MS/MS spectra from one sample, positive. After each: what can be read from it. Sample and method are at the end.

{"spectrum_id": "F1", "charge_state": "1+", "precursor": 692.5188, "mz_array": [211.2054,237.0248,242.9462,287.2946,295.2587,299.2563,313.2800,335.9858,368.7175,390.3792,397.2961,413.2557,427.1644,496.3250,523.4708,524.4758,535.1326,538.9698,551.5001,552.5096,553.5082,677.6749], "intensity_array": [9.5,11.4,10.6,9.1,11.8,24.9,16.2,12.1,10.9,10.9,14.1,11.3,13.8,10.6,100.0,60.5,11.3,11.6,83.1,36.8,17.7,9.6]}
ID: phosphatidylethanolamine; PE 32:0; C37H74NO8P; [M+H]+. tR 7.7 min.
Fragment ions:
- 211.2054 = C14H27O+
- 287.2946 = C18H39O2+
- 397.2961 = C23H41O5+
- 523.4708 = C33H63O4+

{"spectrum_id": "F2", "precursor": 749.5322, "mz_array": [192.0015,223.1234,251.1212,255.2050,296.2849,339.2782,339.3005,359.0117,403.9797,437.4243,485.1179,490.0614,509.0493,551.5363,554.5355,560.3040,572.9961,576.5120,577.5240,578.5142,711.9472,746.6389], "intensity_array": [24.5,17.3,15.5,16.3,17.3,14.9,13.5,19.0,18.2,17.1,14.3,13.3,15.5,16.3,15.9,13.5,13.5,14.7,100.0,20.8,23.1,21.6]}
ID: No annotation. tR 8.0 min.

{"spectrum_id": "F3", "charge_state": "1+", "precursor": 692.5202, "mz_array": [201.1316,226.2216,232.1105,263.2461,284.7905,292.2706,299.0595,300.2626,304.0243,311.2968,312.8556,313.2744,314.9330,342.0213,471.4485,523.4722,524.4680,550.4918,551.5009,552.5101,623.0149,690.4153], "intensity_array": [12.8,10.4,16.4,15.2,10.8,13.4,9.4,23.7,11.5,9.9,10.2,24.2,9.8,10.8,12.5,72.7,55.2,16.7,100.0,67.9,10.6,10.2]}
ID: Fragments are those of a phosphatidylethanolamine. Mass fits PE 32:0, C37H74NO8P, as [M+H]+. tR 8.1 min.
Fragment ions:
- 232.1105 = C10H19NO3P+
- 313.2744 = C19H37O3+
- 523.4722 = C33H63O4+
- 524.4680 = C32H62NO4+
- 551.5009 = C35H67O4+

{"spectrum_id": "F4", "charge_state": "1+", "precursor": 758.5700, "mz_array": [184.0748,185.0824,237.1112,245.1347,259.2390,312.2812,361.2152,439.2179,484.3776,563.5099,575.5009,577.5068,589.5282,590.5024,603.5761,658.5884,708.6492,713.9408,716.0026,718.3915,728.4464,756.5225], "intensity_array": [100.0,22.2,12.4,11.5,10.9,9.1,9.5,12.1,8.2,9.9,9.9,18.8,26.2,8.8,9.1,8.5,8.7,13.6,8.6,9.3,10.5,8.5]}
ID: C42H81NO8P+; most likely C42H80NO8P as [M+H]+. No structure assigned. (p = 0.92). tR 8.4 min.
Fragment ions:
- 184.0748 = C12H10NO+
- 185.0824 = C12H11NO+•
- 237.1112 = C13H17O4+
- 484.3776 = C24H55NO6P+
- 575.5009 = C37H67O4+
- 577.5068 = C36H67NO4+•
- 658.5884 = C39H81NO4P+

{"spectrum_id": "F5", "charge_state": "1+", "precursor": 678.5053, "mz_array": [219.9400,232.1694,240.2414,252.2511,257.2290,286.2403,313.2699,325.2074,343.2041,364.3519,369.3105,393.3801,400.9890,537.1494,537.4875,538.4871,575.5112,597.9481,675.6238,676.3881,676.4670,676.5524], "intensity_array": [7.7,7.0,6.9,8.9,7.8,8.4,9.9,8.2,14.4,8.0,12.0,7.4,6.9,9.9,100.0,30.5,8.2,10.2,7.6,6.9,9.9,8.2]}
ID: [M+H]+ of PE 31:0, C36H72NO8P (rule-based lipid annotation). Only the total of carbons and double bonds is known. tR 9.0 min.
Fragment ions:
- 232.1694 = C15H22NO+
- 537.4875 = C34H65O4+

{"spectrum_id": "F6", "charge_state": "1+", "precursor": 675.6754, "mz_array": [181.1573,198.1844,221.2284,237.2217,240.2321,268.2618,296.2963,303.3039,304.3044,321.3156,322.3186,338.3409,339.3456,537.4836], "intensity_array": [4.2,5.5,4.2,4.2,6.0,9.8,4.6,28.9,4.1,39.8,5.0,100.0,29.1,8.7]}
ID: The ion is C44H87N2O2+. (p = 1.00). tR 9.3 min.
Fragment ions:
- 198.1844 = C12H24NO+
- 237.2217 = C16H29O+
- 240.2321 = C15H30NO+
- 303.3039 = C22H39+
- 321.3156 = C22H41O+
- 338.3409 = C22H44NO+

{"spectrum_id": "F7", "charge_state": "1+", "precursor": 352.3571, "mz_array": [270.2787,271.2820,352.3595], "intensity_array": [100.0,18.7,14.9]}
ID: C23H46NO+; most likely C23H45NO as [M+H]+. No structure assigned. (p = 0.91). tR 9.4 min.
Fragment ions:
- 270.2787 = C17H36NO+
- 352.3595 = C23H46NO+ (precursor)
Structure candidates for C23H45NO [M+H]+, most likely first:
- 0.25 N-cyclohexylheptadecanamide, CCCCCCCCCCCCCCCCC(=O)NC1CCCCC1
- 0.04 CCCCCCCCCCCCCCCC(=O)N(C)C1CCCCC1 (in silico)
- 0.71 not listed

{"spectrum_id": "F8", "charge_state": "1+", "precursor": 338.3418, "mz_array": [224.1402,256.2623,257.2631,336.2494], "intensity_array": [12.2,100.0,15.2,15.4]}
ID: The ion is C22H44NO+. (p = 0.90). tR 9.9 min.
Fragment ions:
- 256.2623 = C16H34NO+
Structure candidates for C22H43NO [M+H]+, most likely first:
- 0.18 N-cyclohexylhexadecanamide, CCCCCCCCCCCCCCCC(=O)NC1CCCCC1
- 0.82 not listed

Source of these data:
Mass spectrometer: maXis
Study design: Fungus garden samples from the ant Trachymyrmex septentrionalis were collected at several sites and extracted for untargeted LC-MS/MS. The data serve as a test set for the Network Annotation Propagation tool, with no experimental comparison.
Run type: blank
Method: C18 reversed phase, ESI, maXis Q-TOF
Dataset: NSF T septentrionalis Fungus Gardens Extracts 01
